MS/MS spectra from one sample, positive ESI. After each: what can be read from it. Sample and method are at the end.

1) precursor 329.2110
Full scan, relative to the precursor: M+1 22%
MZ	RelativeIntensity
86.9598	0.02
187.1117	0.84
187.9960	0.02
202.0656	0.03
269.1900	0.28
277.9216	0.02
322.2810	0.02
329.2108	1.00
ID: Composition C21H29O3+; not identified further. It comes off at 238 s. Collision energy 23.
Peak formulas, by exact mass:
  m/z 187.1117 C13H15O+
  m/z 269.1900 C19H25O+ (loss of C2H4O2)
  m/z 329.2108 C21H29O3+ (precursor)

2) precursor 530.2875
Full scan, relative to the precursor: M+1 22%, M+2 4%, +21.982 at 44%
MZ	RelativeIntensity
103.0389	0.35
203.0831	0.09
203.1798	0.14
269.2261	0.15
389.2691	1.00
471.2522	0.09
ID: Composition C26H45NO8P+; not identified further. Likely class: Glycerophospholipids. It comes off at 265 s. Collision energy 23.
Peak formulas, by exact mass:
  m/z 103.0389 C4H7O3+
  m/z 203.0831 C9H16O3P+
  m/z 203.1798 C15H23+
  m/z 269.2261 C20H29+
  m/z 389.2691 C24H37O4+

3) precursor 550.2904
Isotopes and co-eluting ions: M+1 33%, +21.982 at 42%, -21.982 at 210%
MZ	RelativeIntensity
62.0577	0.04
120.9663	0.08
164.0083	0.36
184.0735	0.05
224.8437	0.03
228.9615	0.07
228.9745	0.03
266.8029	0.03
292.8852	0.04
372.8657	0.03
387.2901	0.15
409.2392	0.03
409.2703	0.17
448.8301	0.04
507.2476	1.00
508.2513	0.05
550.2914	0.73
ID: Composition C27H46NNaO7P+; not identified further. Likely class: Glycerophospholipids. It comes off at 269 s. Collision energy 23.
Peak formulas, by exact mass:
  m/z 164.0083 C2H8NNaO4P+
  m/z 387.2901 C25H39O3+
  m/z 409.2703 C25H38NaO3+
  m/z 507.2476 C25H41NaO7P+ (loss of C2H5N)
  m/z 550.2914 C27H46NNaO7P+ (precursor)

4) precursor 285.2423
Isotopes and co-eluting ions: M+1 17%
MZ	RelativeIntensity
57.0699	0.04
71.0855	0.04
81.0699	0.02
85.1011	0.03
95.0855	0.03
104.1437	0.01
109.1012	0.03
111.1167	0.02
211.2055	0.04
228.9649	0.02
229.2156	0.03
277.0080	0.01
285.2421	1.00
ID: Composition C17H33O3+; not identified further. It comes off at 270 s. Collision energy 23.
Peak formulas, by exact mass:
  m/z 57.0699 C4H9+
  m/z 71.0855 C5H11+
  m/z 81.0699 C6H9+
  m/z 85.1011 C6H13+
  m/z 95.0855 C7H11+
  m/z 109.1012 C8H13+
  m/z 111.1167 C8H15+
  m/z 211.2055 C14H27O+ (loss of C3H6O2)
  m/z 229.2156 C14H29O2+ (loss of C3H4O)
  m/z 285.2421 C17H33O3+ (precursor)

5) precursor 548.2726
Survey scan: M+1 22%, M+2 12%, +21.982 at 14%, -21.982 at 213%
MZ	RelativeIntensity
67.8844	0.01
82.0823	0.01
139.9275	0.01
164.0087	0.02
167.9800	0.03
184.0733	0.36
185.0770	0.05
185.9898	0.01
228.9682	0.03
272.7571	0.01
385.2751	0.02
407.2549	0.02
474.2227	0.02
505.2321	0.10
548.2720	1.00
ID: Composition C27H44NNaO7P+; not identified further. Likely class: Glycerophospholipids. It comes off at 271 s. Collision energy 23.
Peak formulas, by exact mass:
  m/z 164.0087 C2H8NNaO4P+
  m/z 407.2549 C25H36NaO3+
  m/z 505.2321 C25H39NaO7P+ (loss of C2H5N)
  m/z 548.2720 C27H44NNaO7P+ (precursor)

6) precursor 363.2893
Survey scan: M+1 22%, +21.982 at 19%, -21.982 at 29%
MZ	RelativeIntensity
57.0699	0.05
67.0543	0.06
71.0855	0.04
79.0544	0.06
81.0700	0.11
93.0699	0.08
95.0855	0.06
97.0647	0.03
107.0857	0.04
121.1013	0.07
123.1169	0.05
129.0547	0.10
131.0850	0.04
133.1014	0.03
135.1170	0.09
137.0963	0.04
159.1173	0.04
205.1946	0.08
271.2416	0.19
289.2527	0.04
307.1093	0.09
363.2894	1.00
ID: Best ion formula, uncertain: C23H39O3+. It comes off at 273 s. Collision energy 23.
Peak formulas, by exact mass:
  m/z 57.0699 C4H9+
  m/z 67.0543 C5H7+
  m/z 71.0855 C5H11+
  m/z 79.0544 C6H7+
  m/z 81.0700 C6H9+
  m/z 93.0699 C7H9+
  m/z 95.0855 C7H11+
  m/z 97.0647 C6H9O+
  m/z 107.0857 C8H11+
  m/z 121.1013 C9H13+
  m/z 123.1169 C9H15+
  m/z 129.0547 C6H9O3+
  m/z 131.0850 C10H11+
  m/z 133.1014 C10H13+
  m/z 135.1170 C10H15+
  m/z 137.0963 C9H13O+
  m/z 159.1173 C12H15+
  m/z 205.1946 C15H25+
  m/z 271.2416 C20H31+ (loss of C3H8O3)
  m/z 289.2527 C20H33O+ (loss of C3H6O2)
  m/z 363.2894 C23H39O3+ (precursor)

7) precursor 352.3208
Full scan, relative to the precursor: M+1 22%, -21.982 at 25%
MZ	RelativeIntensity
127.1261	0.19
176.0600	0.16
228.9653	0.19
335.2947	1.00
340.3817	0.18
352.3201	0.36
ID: Composition C22H42NO2+; not identified further. It comes off at 280 s. Collision energy 23.
Peak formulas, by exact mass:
  m/z 335.2947 C22H39O2+ (loss of NH3)
  m/z 352.3201 C22H42NO2+ (precursor)

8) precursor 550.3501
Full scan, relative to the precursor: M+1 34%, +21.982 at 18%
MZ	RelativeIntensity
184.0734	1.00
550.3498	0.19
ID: Composition C27H53NO8P+; not identified further. Likely class: Glycerophospholipids. It comes off at 281 s. Collision energy 23.
Structure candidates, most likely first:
  CCCCCCCCC=CCCCCCCCC(=O)OCC(COP(=O)(O)OCC[N+](C)(C)C)OC=O as [M+H]+ 10%
  CCCCCCCCC=CCCCCCCCC(=O)OC(COC=O)COP(=O)(O)OCC[N+](C)(C)C as [M]+ 7%
  other 83%
Peak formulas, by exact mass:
  m/z 184.0734 C5H15NO4P+
  m/z 550.3498 C27H53NO8P+ (precursor)

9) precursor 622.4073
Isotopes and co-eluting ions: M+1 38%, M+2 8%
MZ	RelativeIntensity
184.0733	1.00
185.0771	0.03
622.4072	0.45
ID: Composition C31H61NO9P+; not identified further. Likely class: Glycerophospholipids. It comes off at 283 s. Collision energy 23.
Peak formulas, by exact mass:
  m/z 184.0733 C5H15NO4P+
  m/z 622.4072 C31H61NO9P+ (precursor)

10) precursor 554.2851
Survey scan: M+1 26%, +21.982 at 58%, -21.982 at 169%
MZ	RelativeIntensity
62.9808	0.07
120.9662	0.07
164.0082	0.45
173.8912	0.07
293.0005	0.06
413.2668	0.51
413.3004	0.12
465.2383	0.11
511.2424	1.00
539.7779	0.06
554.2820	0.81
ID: C26H46NNaO8P+; most likely C26H46NO8P as [M+Na]+. No structure assigned. It comes off at 285 s. Collision energy 23.
Peak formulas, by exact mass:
  m/z 164.0082 C2H8NNaO4P+
  m/z 465.2383 C23H39NaO6P+ (loss of C3H7NO2)
  m/z 511.2424 C24H41NaO8P+ (loss of C2H5N)
  m/z 554.2820 C26H46NNaO8P+ (precursor)

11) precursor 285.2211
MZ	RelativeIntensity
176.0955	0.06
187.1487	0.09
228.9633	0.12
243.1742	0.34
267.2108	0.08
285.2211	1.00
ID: Composition C20H29O+; not identified further. It comes off at 286 s. Collision energy 23.
Structure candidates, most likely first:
  CC1=CC(=O)CC2C1(C)CCC(C)C2(C)CCC(C)CC(=O)O as [M+H-2H2O]+ 44%
  Dehydroabietal, CC(C)c1ccc2c(c1)CCC1C(C)(C=O)CCCC21C as [M+H]+ 5%
  other 51%
Peak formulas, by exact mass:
  m/z 187.1487 C14H19+ (loss of C6H10O)
  m/z 243.1742 C17H23O+ (loss of C3H6)
  m/z 267.2108 C20H27+ (loss of H2O)
  m/z 285.2211 C20H29O+ (precursor)

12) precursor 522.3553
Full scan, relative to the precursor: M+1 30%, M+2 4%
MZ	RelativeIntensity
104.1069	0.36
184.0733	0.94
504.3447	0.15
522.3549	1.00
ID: lysophosphatidylcholine; LPC 18:1; C26H52NO7P; [M+H]+. The chain is known only by its carbons and double bonds. It comes off at 289 s. Collision energy 23.
Peak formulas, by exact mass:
  m/z 104.1069 C5H14NO+
  m/z 184.0733 C5H15NO4P+
  m/z 504.3447 C26H51NO6P+ (loss of H2O)
  m/z 522.3549 C26H53NO7P+ (precursor)

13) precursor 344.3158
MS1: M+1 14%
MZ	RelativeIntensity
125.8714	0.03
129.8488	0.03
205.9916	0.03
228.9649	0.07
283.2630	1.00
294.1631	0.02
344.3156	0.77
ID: Composition C20H42NO3+; not identified further. It comes off at 293 s. Collision energy 23.
Peak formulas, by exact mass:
  m/z 283.2630 C18H35O2+ (loss of C2H7NO)
  m/z 344.3156 C20H42NO3+ (precursor)

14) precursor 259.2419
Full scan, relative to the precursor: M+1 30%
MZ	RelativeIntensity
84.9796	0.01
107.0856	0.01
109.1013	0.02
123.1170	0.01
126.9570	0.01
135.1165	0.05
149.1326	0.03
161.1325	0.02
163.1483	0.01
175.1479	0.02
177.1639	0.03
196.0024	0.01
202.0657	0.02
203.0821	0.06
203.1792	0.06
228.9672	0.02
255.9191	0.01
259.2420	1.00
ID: Composition C19H31+; not identified further. It comes off at 295 s. Collision energy 23.
Peak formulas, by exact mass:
  m/z 107.0856 C8H11+
  m/z 109.1013 C8H13+
  m/z 123.1170 C9H15+
  m/z 135.1165 C10H15+
  m/z 149.1326 C11H17+
  m/z 161.1325 C12H17+ (loss of C7H14)
  m/z 163.1483 C12H19+ (loss of C7H12)
  m/z 175.1479 C13H19+ (loss of C6H12)
  m/z 177.1639 C13H21+ (loss of C6H10)
  m/z 203.1792 C15H23+ (loss of C4H8)
  m/z 259.2420 C19H31+ (precursor)

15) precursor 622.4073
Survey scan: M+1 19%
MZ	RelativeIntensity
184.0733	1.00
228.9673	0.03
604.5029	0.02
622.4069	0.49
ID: Composition C31H61NO9P+; not identified further. Likely class: Glycerophospholipids. It comes off at 304 s. Collision energy 23.
Peak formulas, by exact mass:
  m/z 184.0733 C5H15NO4P+
  m/z 622.4069 C31H61NO9P+ (precursor)

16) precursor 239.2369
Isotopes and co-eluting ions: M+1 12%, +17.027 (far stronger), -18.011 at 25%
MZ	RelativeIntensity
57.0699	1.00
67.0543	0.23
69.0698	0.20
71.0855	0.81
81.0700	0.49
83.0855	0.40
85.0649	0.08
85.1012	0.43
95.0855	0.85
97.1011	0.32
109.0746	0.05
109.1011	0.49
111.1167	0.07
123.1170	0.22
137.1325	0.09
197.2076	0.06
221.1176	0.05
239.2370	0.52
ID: Composition C16H31O+; not identified further. Likely class: Fatty Acyls. It comes off at 309 s. Collision energy 23.
Peak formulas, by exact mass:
  m/z 57.0699 C4H9+
  m/z 67.0543 C5H7+
  m/z 69.0698 C5H9+
  m/z 71.0855 C5H11+
  m/z 81.0700 C6H9+
  m/z 83.0855 C6H11+
  m/z 85.0649 C5H9O+
  m/z 85.1012 C6H13+
  m/z 95.0855 C7H11+
  m/z 97.1011 C7H13+
  m/z 109.1011 C8H13+
  m/z 111.1167 C8H15+
  m/z 123.1170 C9H15+
  m/z 137.1325 C10H17+
  m/z 239.2370 C16H31O+ (precursor)

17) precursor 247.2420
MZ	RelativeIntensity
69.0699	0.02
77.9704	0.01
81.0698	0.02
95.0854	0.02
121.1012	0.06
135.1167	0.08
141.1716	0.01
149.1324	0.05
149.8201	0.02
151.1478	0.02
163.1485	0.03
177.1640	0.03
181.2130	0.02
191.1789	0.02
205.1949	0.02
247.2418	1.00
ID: Composition C18H31+; not identified further. It comes off at 314 s. Collision energy 23.
Peak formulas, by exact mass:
  m/z 69.0699 C5H9+
  m/z 81.0698 C6H9+
  m/z 95.0854 C7H11+
  m/z 121.1012 C9H13+
  m/z 135.1167 C10H15+
  m/z 149.1324 C11H17+ (loss of C7H14)
  m/z 151.1478 C11H19+ (loss of C7H12)
  m/z 163.1485 C12H19+ (loss of C6H12)
  m/z 177.1640 C13H21+ (loss of C5H10)
  m/z 191.1789 C14H23+ (loss of C4H8)
  m/z 205.1949 C15H25+ (loss of C3H6)
  m/z 247.2418 C18H31+ (precursor)

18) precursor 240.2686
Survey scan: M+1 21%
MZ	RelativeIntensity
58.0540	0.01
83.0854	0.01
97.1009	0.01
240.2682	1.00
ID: Composition C16H34N+; not identified further. It comes off at 344 s. Collision energy 23.
Peak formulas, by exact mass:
  m/z 83.0854 C6H11+
  m/z 97.1009 C7H13+
  m/z 240.2682 C16H34N+ (precursor)

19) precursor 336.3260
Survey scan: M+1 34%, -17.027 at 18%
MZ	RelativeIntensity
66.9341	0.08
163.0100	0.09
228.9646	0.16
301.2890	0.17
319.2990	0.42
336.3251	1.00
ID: Composition C22H42NO+; not identified further. It comes off at 348 s. Collision energy 23.
Peak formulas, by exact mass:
  m/z 301.2890 C22H37+ (loss of H2O + NH3)
  m/z 319.2990 C22H39O+ (loss of NH3)
  m/z 336.3251 C22H42NO+ (precursor)

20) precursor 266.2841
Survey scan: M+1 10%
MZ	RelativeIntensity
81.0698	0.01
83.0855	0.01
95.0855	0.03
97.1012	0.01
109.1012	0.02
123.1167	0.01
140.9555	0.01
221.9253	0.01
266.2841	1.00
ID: Composition C18H36N+; not identified further. It comes off at 350 s. Collision energy 23.
Peak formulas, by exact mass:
  m/z 81.0698 C6H9+
  m/z 83.0855 C6H11+
  m/z 95.0855 C7H11+
  m/z 97.1012 C7H13+
  m/z 109.1012 C8H13+
  m/z 123.1167 C9H15+
  m/z 266.2841 C18H36N+ (precursor)

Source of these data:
Source: Homo sapiens
Acquired on: Thermo Orbitrap Exploris 240
Study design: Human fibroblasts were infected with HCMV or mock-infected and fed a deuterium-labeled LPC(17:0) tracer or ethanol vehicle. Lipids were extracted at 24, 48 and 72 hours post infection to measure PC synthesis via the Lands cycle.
Treatment: mock infection
Time: 48 hours post infection
Strain: HFF-hTERT fibroblasts
Material: cultured fibroblast cells
Dataset: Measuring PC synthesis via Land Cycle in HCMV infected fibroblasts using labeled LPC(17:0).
